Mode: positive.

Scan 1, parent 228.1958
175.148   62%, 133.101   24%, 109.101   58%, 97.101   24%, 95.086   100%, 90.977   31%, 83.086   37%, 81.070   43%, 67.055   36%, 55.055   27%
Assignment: Assigned ions: 175.148 C13H19+, 109.101 C8H13+, 95.086 C7H11+, 81.070 C6H9+. Composition C13H26NO2+; not identified further. (p = 1.00). Observed at 236 s.

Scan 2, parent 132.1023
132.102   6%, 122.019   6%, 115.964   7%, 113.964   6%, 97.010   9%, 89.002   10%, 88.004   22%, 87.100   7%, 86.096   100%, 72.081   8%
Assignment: Main product ions: 86.096 C5H12N+, 72.081 C4H10N+. Ion C6H14NO2+, likely [M+H]+ of C6H13NO2; structure open. (p = 0.95). Observed at 244 s.
Ranked candidates for C6H13NO2 [M+H]+: Leucine, CC(C)CC(N)C(=O)O 13%; Isoleucine, CCC(C)C(N)C(=O)O 6%; Norleucine, CCCCC(N)C(=O)O 4%; none of these 77%

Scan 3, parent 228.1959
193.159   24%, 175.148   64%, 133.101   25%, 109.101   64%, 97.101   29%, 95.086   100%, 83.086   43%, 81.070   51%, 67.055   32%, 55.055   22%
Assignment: Peaks explained: 175.148 C13H19+, 109.101 C8H13+, 95.086 C7H11+, 81.070 C6H9+. Composition C13H26NO2+; not identified further. (p = 1.00). Observed at 256 s.

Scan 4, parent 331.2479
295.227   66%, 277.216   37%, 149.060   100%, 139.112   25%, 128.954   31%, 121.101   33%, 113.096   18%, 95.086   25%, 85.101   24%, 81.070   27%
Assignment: Fragments: 295.227 C18H31O3+, 149.060 C9H9O2+. Ion C18H35O5+, likely [M+H]+ of C18H34O5; structure open. (p = 0.94). Observed at 265 s.

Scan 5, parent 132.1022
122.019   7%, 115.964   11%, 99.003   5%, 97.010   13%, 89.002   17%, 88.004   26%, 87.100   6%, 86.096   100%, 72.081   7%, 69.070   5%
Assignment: Assigned ions: 86.096 C5H12N+, 72.081 C4H10N+, 69.070 C5H9+. Ion C6H14NO2+, likely [M+H]+ of C6H13NO2; structure open. (p = 0.97). Observed at 273 s.
Ranked candidates for C6H13NO2 [M+H]+: Leucine, CC(C)CC(N)C(=O)O 13%; Isoleucine, CCC(C)C(N)C(=O)O 6%; Norleucine, CCCCC(N)C(=O)O 4%; none of these 77%

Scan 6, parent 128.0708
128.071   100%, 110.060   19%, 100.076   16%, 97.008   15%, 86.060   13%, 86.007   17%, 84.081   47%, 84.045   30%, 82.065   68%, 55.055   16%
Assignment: Fragments: 84.081 C5H10N+, 82.065 C5H8N+. Composition C6H10NO2+; not identified further. (p = 1.00). Observed at 274 s.

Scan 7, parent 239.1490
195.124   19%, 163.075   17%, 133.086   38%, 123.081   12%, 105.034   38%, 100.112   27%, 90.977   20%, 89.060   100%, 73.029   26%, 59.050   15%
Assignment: Fragment formulas: 133.086 C6H13O3+, 89.060 C4H9O2+. Ion C10H23O6+, likely [M+H]+ of C10H22O6; structure open. (p = 0.94). Observed at 284 s.
Ranked candidates for C10H22O6 [M+H]+: pentaethylene glycol, OCCOCCOCCOCCOCCO 30%; none of these 70%

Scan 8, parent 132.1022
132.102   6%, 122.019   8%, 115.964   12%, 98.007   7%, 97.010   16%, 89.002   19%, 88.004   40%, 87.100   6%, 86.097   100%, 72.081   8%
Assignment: Fragments: 86.097 C5H12N+, 72.081 C4H10N+. Ion C6H14NO2+, likely [M+H]+ of C6H13NO2; structure open. Class: Carboxylic acids and derivatives. (p = 0.96). Observed at 285 s.
Ranked candidates for C6H13NO2 [M+H]+: Leucine, CC(C)CC(N)C(=O)O 13%; Isoleucine, CCC(C)C(N)C(=O)O 6%; Norleucine, CCCCC(N)C(=O)O 4%; none of these 77%

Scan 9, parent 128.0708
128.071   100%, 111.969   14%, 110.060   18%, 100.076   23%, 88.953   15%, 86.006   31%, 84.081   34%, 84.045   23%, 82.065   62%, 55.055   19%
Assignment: Fragments: 110.060 C6H8NO+, 100.076 C5H10NO+, 84.081 C5H10N+, 84.045 C4H6NO+, 82.065 C5H8N+, 55.055 C4H7+. Composition C6H10NO2+; not identified further. (p = 1.00). Observed at 289 s.
Ranked candidates for C6H11NO3 [M+H-H2O]+: Allysine, NC(CCCC=O)C(=O)O 7%; 5-oxo-norleucine, CC(=O)CCC(N)C(=O)O 4%; 4-amino-5-oxohexanoic acid, CC(=O)C(N)CCC(=O)O 4%; none of these 85%

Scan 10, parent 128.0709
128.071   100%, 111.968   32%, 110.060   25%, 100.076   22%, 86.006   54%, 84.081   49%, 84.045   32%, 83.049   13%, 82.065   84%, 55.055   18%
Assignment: Fragments: 84.081 C5H10N+, 82.065 C5H8N+. Composition C6H10NO2+; not identified further. (p = 1.00). Observed at 303 s.
Ranked candidates for C6H11NO3 [M+H-H2O]+: Allysine, NC(CCCC=O)C(=O)O 7%; 5-oxo-norleucine, CC(=O)CCC(N)C(=O)O 4%; 4-amino-5-oxohexanoic acid, CC(=O)C(N)CCC(=O)O 4%; none of these 85%

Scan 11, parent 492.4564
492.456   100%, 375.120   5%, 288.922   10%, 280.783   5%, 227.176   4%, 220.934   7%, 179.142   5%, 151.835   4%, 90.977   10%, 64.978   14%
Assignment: No confident match or formula. Observed at 359 s.

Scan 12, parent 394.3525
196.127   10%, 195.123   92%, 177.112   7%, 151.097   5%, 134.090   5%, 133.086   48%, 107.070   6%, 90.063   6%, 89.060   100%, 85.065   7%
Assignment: Fragments: 195.123 C8H19O5+, 151.097 C6H15O4+, 107.070 C4H11O3+, 85.065 C5H9O+. Ion C21H48NO5+, likely [M+NH4]+ of C21H44O5; structure open. (p = 0.98). Observed at 376 s.
Ranked candidates for C21H44O5 [M+NH4]+: 2-[2-[2-(2-tridecoxyethoxy)ethoxy]ethoxy]ethanol, CCCCCCCCCCCCCOCCOCCOCCOCCO 13%; 2-[2-[2-(2-tridecan-7-yloxyethoxy)ethoxy]ethoxy]ethanol, CCCCCCC(CCCCCC)OCCOCCOCCOCCO 6%; CCCCCCCCCCCC(C)OCCOCCOCCOCCO (in silico) 4%; none of these 77%

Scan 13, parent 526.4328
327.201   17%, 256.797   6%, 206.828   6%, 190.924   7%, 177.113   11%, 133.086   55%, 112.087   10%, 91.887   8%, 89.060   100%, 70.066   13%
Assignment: Ion C27H60NO8+, likely [M+NH4]+ of C27H56O8; structure open. (p = 0.95). Observed at 383 s.
Ranked candidates for C27H56O8 [M+NH4]+: CCCCCCCCCCCCCOCCOCCOCCOCCOCCOCCOCCO 19%; CCCCCCCCCCCC(C)OCCOCCOCCOCCOCCOCCOCCO (in silico) 10%; none of these 71%

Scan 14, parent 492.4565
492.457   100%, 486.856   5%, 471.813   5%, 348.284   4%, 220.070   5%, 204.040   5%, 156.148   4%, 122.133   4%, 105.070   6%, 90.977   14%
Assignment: Unknown. Observed at 390 s.

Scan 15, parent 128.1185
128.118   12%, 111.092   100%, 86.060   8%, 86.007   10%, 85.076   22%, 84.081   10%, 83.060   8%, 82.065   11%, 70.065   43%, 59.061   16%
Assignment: Peaks explained: 111.092 C6H11N2+, 85.076 C4H9N2+, 84.081 C5H10N+, 82.065 C5H8N+, 70.065 C4H8N+, 59.061 C2H7N2+. Ion C6H14N3+, likely [M+H]+ of C6H13N3; structure open. (p = 0.79). Observed at 391 s.

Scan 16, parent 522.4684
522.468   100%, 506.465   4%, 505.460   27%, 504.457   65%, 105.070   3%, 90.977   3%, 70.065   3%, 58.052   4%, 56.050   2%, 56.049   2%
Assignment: Unknown. Observed at 392 s.

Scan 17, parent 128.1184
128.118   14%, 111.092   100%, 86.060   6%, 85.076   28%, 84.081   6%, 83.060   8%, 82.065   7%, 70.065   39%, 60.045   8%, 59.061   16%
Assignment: Peaks explained: 111.092 C6H11N2+, 70.065 C4H8N+. Composition C6H14N3+; not identified further. (p = 1.00). Observed at 402 s.
Ranked candidates for C6H13N3 [M+H]+: 2-(2-methyl-4,5-dihydroimidazol-1-yl)ethanamine, CC1=NCCN1CCN 10%; none of these 90%

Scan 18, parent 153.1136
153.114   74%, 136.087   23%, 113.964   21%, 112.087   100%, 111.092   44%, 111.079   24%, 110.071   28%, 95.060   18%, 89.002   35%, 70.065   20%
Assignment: Fragments: 136.087 C7H10N3+, 112.087 C5H10N3+, 111.092 C6H11N2+, 110.071 C5H8N3+, 95.060 C5H7N2+, 70.065 C4H8N+. Composition C7H13N4+; not identified further. (p = 1.00). Observed at 405 s.

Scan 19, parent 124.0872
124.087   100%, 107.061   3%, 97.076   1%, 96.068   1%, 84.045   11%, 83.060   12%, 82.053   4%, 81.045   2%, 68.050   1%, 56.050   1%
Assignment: Main product ions: 107.061 C6H7N2+, 83.060 C4H7N2+, 81.045 C4H5N2+, 56.050 C3H6N+. Composition C6H10N3+; not identified further. (p = 0.96). Observed at 408 s.

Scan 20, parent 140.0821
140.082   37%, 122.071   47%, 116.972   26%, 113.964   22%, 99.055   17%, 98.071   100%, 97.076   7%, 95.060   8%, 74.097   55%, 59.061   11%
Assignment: Main product ions: 122.071 C6H8N3+, 99.055 C4H7N2O+, 98.071 C4H8N3+, 59.061 C2H7N2+. Ion C6H10N3O+, likely [M+H]+ of C6H9N3O; structure open. (p = 0.91). Observed at 411 s.

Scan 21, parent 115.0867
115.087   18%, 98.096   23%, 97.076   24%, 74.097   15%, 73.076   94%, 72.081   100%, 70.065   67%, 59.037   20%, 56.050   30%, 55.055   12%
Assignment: Peaks explained: 73.076 C3H9N2+, 72.081 C4H10N+. Ion C5H11N2O+, likely [M+H]+ of C5H10N2O; structure open. (p = 0.90). Observed at 412 s.

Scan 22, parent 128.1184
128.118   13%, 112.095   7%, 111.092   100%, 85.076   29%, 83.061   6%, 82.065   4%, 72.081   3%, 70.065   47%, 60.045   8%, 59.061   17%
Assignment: Main product ions: 111.092 C6H11N2+, 70.065 C4H8N+. Composition C6H14N3+; not identified further. (p = 1.00). Observed at 412 s.
Ranked candidates for C6H13N3 [M+H]+: 2-(2-methyl-4,5-dihydroimidazol-1-yl)ethanamine, CC1=NCCN1CCN 10%; none of these 90%

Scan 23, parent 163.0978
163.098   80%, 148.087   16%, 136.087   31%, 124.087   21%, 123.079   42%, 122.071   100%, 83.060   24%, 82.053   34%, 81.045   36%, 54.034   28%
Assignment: Fragment formulas: 136.087 C7H10N3+, 122.071 C6H8N3+, 81.045 C4H5N2+. Composition C8H11N4+; not identified further. (p = 1.00). Observed at 413 s.

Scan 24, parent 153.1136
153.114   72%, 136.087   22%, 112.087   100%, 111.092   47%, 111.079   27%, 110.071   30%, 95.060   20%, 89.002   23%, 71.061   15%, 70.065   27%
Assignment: Fragment formulas: 112.087 C5H10N3+, 111.092 C6H11N2+, 110.071 C5H8N3+, 70.065 C4H8N+. Composition C7H13N4+; not identified further. (p = 1.00). Observed at 416 s.

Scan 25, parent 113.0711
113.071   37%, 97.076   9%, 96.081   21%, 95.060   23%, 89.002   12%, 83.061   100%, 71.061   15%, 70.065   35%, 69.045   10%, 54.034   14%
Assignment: Ion C5H9N2O+, likely [M+H]+ of C5H8N2O; structure open. (p = 0.77). Observed at 416 s.

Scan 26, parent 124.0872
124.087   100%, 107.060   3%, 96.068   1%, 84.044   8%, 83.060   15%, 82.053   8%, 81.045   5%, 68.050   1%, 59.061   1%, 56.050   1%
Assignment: Peaks explained: 107.060 C6H7N2+, 83.060 C4H7N2+, 81.045 C4H5N2+, 68.050 C4H6N+. Composition C6H10N3+; not identified further. (p = 1.00). Observed at 419 s.

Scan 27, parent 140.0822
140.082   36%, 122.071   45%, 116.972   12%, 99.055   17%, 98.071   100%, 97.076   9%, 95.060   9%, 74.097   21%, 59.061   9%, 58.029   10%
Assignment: Fragment formulas: 122.071 C6H8N3+, 98.071 C4H8N3+. Ion C6H10N3O+, likely [M+H]+ of C6H9N3O; structure open. (p = 0.91). Observed at 422 s.

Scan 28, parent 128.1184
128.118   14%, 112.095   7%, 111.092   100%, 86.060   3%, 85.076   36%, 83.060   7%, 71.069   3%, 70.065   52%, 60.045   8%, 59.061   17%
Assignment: Peaks explained: 111.092 C6H11N2+, 70.065 C4H8N+. Composition C6H14N3+; not identified further. (p = 1.00). Observed at 423 s.
Ranked candidates for C6H13N3 [M+H]+: 2-(2-methyl-4,5-dihydroimidazol-1-yl)ethanamine, CC1=NCCN1CCN 10%; none of these 90%

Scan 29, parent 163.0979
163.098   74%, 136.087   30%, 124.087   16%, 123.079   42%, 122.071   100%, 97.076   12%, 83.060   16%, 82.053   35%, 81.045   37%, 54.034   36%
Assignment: Composition C8H11N4+; not identified further. (p = 1.00). Observed at 424 s.

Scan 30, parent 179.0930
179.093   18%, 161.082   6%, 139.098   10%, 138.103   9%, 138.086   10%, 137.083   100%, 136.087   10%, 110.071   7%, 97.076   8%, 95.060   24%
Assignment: Assigned ions: 161.082 C8H9N4+, 137.083 C6H9N4+, 136.087 C7H10N3+, 110.071 C5H8N3+, 97.076 C5H9N2+, 95.060 C5H7N2+. Composition C8H11N4O+; not identified further. (p = 0.96). Observed at 425 s.

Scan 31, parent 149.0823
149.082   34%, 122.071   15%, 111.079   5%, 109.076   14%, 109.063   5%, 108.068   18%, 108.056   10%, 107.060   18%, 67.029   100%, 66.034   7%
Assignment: Composition C7H9N4+; not identified further. (p = 1.00). Observed at 425 s.

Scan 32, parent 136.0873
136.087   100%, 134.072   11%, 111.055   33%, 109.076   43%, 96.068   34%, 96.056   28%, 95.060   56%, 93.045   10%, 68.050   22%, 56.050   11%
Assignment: Composition C7H10N3+; not identified further. (p = 0.94). Observed at 426 s.

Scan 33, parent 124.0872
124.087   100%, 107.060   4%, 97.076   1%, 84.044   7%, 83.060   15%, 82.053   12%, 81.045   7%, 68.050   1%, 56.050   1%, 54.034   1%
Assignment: Main product ions: 83.060 C4H7N2+, 81.045 C4H5N2+. Composition C6H10N3+; not identified further. (p = 1.00). Observed at 429 s.

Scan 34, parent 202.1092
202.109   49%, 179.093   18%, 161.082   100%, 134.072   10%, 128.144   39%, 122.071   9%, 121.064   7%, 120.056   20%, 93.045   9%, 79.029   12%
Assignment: Main product ions: 161.082 C8H9N4+, 134.072 C7H8N3+, 122.071 C6H8N3+, 120.056 C6H6N3+, 93.045 C5H5N2+, 79.029 C4H3N2+. Composition C10H12N5+; not identified further. (p = 0.98). Observed at 431 s.

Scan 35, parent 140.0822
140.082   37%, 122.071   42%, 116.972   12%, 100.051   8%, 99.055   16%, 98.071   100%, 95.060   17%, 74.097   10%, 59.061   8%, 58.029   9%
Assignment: Fragment formulas: 122.071 C6H8N3+, 98.071 C4H8N3+, 95.060 C5H7N2+. Ion C6H10N3O+, likely [M+H]+ of C6H9N3O; structure open. (p = 0.85). Observed at 433 s.

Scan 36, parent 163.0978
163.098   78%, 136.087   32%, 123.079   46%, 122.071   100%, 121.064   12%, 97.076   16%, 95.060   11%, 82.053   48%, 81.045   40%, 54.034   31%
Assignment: Composition C8H11N4+; not identified further. (p = 1.00). Observed at 435 s.

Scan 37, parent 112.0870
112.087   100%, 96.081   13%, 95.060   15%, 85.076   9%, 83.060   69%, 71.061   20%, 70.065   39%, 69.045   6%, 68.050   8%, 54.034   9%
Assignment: Main product ions: 95.060 C5H7N2+, 83.060 C4H7N2+, 71.061 C3H7N2+, 70.065 C4H8N+. Composition C5H10N3+; not identified further. (p = 1.00). Observed at 437 s.

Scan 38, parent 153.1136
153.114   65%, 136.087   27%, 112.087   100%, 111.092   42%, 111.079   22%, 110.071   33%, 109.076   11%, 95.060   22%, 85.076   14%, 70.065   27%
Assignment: Main product ions: 112.087 C5H10N3+, 111.092 C6H11N2+. Composition C7H13N4+; not identified further. (p = 1.00). Observed at 437 s.

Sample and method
Mass spectrometer: Q Exactive
Study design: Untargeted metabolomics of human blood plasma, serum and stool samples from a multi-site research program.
Run type: blank
Title: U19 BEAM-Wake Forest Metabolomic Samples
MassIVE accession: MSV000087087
